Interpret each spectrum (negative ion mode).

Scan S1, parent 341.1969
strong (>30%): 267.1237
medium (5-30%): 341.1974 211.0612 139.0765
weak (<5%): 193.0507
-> Peaks explained: 267.1237 C14H19O5-, 211.0612 C10H11O5-, 139.0765 C8H11O2-. C18H29O6-; most likely C18H30O6 as [M-H]-. No structure assigned. Observed at 2554 s.
Chance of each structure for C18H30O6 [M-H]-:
tributyl (Z)-prop-1-ene-1,2,3-tricarboxylate, CCCCOC(=O)C=C(CC(=O)OCCCC)C(=O)OCCCC (0.43)
tris(2-methylpropyl) (E)-prop-1-ene-1,2,3-tricarboxylate, CC(C)COC(=O)C=C(CC(=O)OCC(C)C)C(=O)OCC(C)C (0.10)
tributan-2-yl (Z)-prop-1-ene-1,2,3-tricarboxylate, CCC(C)OC(=O)C=C(CC(=O)OC(C)CC)C(=O)OC(C)CC (0.09)
other (0.38)

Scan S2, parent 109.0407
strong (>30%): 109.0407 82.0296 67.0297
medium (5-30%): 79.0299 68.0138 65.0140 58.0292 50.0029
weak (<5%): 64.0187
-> Fragments: 82.0296 C4H4NO-, 79.0299 C4H3N2-, 67.0297 C3H3N2-. C5H5N2O-; most likely C5H6N2O as [M-H]-. No structure assigned. Observed at 1369 s.
Chance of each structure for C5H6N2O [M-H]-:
N-[(Z)-2-cyanoethenyl]acetamide, CC(=O)NC=CC#N (0.50)
N-(1-cyanoethenyl)acetamide, C=C(C#N)NC(C)=O (0.12)
1-Acetylimidazole, CC(=O)n1ccnc1 (0.04)
other (0.34)

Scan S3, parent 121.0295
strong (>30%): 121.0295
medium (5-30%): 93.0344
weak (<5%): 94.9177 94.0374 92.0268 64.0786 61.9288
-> C7H5O2-; most likely C7H6O2 as [M-H]-. No structure assigned. Observed at 1593 s.
Chance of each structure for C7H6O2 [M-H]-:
2-hydroxy-4-methylidenecyclohexa-2,5-dien-1-one, C=C1C=CC(=O)C(O)=C1 (0.11)
3-Hydroxybenzaldehyde, O=Cc1cccc(O)c1 (0.10)
4-hydroxybenzaldehyde, O=Cc1ccc(O)cc1 (0.05)
other (0.74)

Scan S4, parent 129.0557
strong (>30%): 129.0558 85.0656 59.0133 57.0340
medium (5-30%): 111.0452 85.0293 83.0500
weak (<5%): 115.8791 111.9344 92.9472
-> Peaks explained: 85.0656 C5H9O-, 59.0133 C2H3O2-, 57.0340 C3H5O-. The ion is C6H9O3-. Observed at 1703 s.

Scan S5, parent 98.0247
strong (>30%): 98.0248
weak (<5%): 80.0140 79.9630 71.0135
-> Assigned ions: 80.0140 C4H2NO-, 71.0135 C3H3O2-. The ion is C4H4NO2-. Observed at 1415 s.

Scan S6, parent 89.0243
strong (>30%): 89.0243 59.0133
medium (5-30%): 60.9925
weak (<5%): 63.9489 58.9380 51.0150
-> Fragments: 60.9925 CHO3-, 59.0133 C2H3O2-. C3H5O3-; most likely C3H6O3 as [M-H]-. No structure assigned. Observed at 1438 s.
Chance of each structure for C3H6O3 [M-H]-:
Methoxyacetic acid, COCC(=O)O (0.30)
2-methyloxirane-2,3-diol, CC1(O)OC1O (0.10)
3-hydroxypropionic acid, O=C(O)CCO (0.10)
other (0.50)

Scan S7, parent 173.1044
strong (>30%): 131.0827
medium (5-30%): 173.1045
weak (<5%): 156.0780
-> Best structure, with high confidence: Arginine, NC(N)=NCCCC(N)C(=O)O (C6H14N4O2, [M-H]-). Observed at 1356 s.
Chance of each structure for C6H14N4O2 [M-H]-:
Arginine, NC(N)=NCCCC(N)C(=O)O (0.92)
other (0.08)

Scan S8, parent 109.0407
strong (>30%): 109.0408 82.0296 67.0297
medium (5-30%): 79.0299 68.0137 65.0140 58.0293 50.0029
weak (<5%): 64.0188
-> Fragment formulas: 82.0296 C4H4NO-, 67.0297 C3H3N2-. C5H5N2O-; most likely C5H6N2O as [M-H]-. No structure assigned. Observed at 1394 s.
Chance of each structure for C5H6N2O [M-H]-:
N-[(Z)-2-cyanoethenyl]acetamide, CC(=O)NC=CC#N (0.50)
N-(1-cyanoethenyl)acetamide, C=C(C#N)NC(C)=O (0.12)
1-Acetylimidazole, CC(=O)n1ccnc1 (0.04)
other (0.34)

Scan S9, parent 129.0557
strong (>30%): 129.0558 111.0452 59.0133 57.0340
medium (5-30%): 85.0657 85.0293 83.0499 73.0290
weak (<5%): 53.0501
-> Main product ions: 111.0452 C6H7O2-, 85.0657 C5H9O-, 59.0133 C2H3O2-, 57.0340 C3H5O-. The ion is C6H9O3-. Observed at 1728 s.

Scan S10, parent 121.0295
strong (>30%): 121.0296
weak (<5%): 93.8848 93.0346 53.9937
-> C7H5O2-; most likely C7H6O2 as [M-H]-. No structure assigned. Observed at 1563 s.
Chance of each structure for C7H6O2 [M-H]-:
3-Hydroxybenzaldehyde, O=Cc1cccc(O)c1 (0.34)
2-hydroxy-4-methylidenecyclohexa-2,5-dien-1-one, C=C1C=CC(=O)C(O)=C1 (0.05)
2-Hydroxybenzaldehyde, O=Cc1ccccc1O (0.04)
other (0.57)

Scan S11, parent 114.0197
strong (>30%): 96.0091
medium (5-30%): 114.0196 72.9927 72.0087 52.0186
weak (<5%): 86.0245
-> Assigned ions: 96.0091 C4H2NO2-, 72.9927 C2HO3-, 72.0087 C2H2NO2-. The ion is C4H4NO3-. Observed at 2514 s.

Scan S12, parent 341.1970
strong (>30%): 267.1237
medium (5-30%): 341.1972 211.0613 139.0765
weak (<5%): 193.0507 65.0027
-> Peaks explained: 267.1237 C14H19O5-, 211.0613 C10H11O5-. C18H29O6-; most likely C18H30O6 as [M-H]-. No structure assigned. Observed at 2635 s.
Chance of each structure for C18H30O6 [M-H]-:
tributyl (Z)-prop-1-ene-1,2,3-tricarboxylate, CCCCOC(=O)C=C(CC(=O)OCCCC)C(=O)OCCCC (0.43)
tris(2-methylpropyl) (E)-prop-1-ene-1,2,3-tricarboxylate, CC(C)COC(=O)C=C(CC(=O)OCC(C)C)C(=O)OCC(C)C (0.10)
tributan-2-yl (Z)-prop-1-ene-1,2,3-tricarboxylate, CCC(C)OC(=O)C=C(CC(=O)OC(C)CC)C(=O)OC(C)CC (0.09)
other (0.38)

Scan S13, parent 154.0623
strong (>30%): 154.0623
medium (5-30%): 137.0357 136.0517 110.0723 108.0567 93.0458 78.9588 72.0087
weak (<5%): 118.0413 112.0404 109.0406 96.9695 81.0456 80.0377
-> Peaks explained: 137.0357 C6H5N2O2-, 136.0517 C6H6N3O-, 110.0723 C5H8N3-, 93.0458 C5H5N2-. histidine, C6H9N3O2, [M-H]-, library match (level 2). SMILES NC(Cc1cnc[nH]1)C(=O)O. Observed at 1294 s.

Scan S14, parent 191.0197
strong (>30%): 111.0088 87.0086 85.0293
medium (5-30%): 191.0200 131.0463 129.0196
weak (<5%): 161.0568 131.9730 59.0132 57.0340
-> Peaks explained: 129.0196 C5H5O4-, 111.0088 C5H3O3-, 87.0086 C3H3O3-, 85.0293 C4H5O2-. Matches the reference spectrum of Citric acid. Formula C6H8O7, ion [M-H]-, structure O=C(O)CC(O)(CC(=O)O)C(=O)O. Isomers are not excluded. Observed at 1290 s.

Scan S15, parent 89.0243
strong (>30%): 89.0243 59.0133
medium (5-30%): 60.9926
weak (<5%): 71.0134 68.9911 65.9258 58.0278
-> Fragments: 60.9926 CHO3-, 59.0133 C2H3O2-. C3H5O3-; most likely C3H6O3 as [M-H]-. No structure assigned. Observed at 1550 s.
Chance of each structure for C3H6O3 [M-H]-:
3-hydroxypropionic acid, O=C(O)CCO (0.49)
Dihydroxyacetone, O=C(CO)CO (0.14)
oxetane-2,2-diol, OC1(O)CCO1 (0.03)
other (0.34)

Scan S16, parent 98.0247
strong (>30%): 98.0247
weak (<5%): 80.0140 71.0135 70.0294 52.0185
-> Main product ions: 80.0140 C4H2NO-, 71.0135 C3H3O2-, 70.0294 C3H4NO-, 52.0185 C3H2N-. The ion is C4H4NO2-. Observed at 2518 s.

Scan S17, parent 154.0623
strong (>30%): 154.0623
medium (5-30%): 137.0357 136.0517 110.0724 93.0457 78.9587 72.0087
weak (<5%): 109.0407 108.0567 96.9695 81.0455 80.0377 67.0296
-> Neutral losses: H3N (ammonia) to 137.0357, H2O (water) to 136.0517, CO2 (carbon dioxide) to 110.0724. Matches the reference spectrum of histidine. Formula C6H9N3O2, ion [M-H]-, structure NC(Cc1cnc[nH]1)C(=O)O. No standard was run, so an isomer is possible. Observed at 1271 s.

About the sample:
Source: Mus musculus
MS platform: Thermo Exactive Plus Orbitrap
Genotype: wild type
Method: HILIC, negative mode
Time: 9 h
Treatment: cystine starvation plus LPS
Material: bone marrow-derived macrophages
Sample: chromatography: HILIC; XBridge BEH Amide (150 x 2.1mm, 2.5um)
Project: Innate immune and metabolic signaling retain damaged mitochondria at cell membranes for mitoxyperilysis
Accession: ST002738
